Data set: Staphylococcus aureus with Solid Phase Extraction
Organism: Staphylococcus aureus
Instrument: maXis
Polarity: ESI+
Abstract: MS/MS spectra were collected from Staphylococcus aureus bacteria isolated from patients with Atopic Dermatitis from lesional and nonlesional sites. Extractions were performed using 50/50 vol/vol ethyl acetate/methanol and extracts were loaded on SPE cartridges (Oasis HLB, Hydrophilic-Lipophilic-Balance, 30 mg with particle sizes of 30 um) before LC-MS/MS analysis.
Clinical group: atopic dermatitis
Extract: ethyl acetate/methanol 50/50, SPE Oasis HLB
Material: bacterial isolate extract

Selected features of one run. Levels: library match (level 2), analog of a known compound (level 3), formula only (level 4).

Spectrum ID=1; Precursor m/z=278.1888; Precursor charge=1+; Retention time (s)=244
278.1885=100 C20H24N+ precursor
233.1325=14 C18H17+
191.0851=7 C15H11+
205.1008=6 C16H13+
192.0907=4
91.0550=3 C7H7+
218.1073=3
155.0824=3
105.0660=2
203.0838=2
117.0685=2 C9H9+
156.0865=1
234.1339=1
179.0852=1 C14H11+
204.0931=1
129.0718=1
202.2206=1
180.0776=1
149.0165=1
273.1118=1
190.0634=1
92.0545=1
Assignment: Ion formula C20H24N+; adduct and structure open.

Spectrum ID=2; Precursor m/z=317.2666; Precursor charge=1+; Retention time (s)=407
299.2542=100 C18H35O3+
97.0990=29 C7H13+
207.2092=28 C15H27+
300.2612=28
95.0874=26
111.1173=26 C8H15+
125.1325=25 C9H17+
109.1000=25 C8H13+
123.1150=19 C9H15+
137.1323=17 C10H17+
225.2167=14
226.2313=9
243.2249=8
317.2671=8 C18H37O4+ precursor
124.1212=7
151.1438=6
157.1595=6 C10H21O+
208.2039=5
139.1516=5
85.0626=5
155.1790=5
81.0774=5
Assignment: Level 3: C18H36O4 | [M+H]+ | MG 15:0 or isomer. Branching and the place of the chain on the backbone are not determined.

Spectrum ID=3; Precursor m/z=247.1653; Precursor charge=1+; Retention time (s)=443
124.0864=100 C6H10N3+
247.1673=55 C12H19N6+ precursor
148.0903=15
230.1329=11
125.0895=7
Assignment: Ion formula C12H19N6+; adduct and structure open.

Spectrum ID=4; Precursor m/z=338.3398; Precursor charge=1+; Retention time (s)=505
338.3398=100 C22H44NO+ precursor
321.3124=13 C22H41O+
303.3059=8 C22H39+
254.2498=3 C16H32NO+
111.1166=2 C8H15+
135.1164=2 C10H15+
95.0835=2 C7H11+
268.2679=2
322.3170=2
128.1064=2 C7H14NO+
149.1276=2
109.0987=2
97.0636=2 C6H9O+
142.1221=2 C8H16NO+
163.1454=2
205.1918=2
123.1142=2
100.0756=1 C5H10NO+
251.2375=1 C17H31O+
261.2538=1 C19H33+
198.1794=1
265.2516=1 C18H33O+
Assignment: Ion C22H44NO+, likely [M+H]+ of C22H43NO; structure open.

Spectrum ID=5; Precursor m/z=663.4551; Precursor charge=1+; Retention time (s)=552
663.4454=100 C42H64O4P+ precursor
495.2690=94 C30H40O4P+
439.2021=82 C26H32O4P+
551.3315=42 C34H48O4P+
496.2671=41
383.1376=32 C22H24O4P+
607.3835=32
327.0780=30
440.2087=22
552.3301=16
251.0438=14
553.3336=12
441.2102=10
608.4086=10
497.2988=8
384.1418=8
151.1506=7
327.0286=6
383.0310=6
328.0198=6
608.3370=5
647.4160=5
Assignment: C42H63O4P, [M+H]+: Tris(2,4-di-tert-butylphenyl)phosphate or an isomer (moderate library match). CC(C)(C)c1ccc(OP(=O)(Oc2ccc(C(C)(C)C)cc2C(C)(C)C)Oc2ccc(C(C)(C)C)cc2C(C)(C)C)c(C(C)(C)C)c1

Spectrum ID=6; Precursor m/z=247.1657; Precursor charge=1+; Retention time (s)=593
124.0863=100 C6H10N3+
247.1668=59 C12H19N6+ precursor
125.0891=12
158.0843=4
189.1124=4 C10H13N4+
148.0775=4
Assignment: Ion formula C12H19N6+; adduct and structure open.

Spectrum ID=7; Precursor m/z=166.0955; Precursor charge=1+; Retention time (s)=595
166.0963=100 C8H12N3O+ precursor
124.0857=61 C6H10N3+
148.0886=8
125.0799=7
Assignment: Ion C8H12N3O+, likely [M+H]+ of C8H11N3O; structure open.
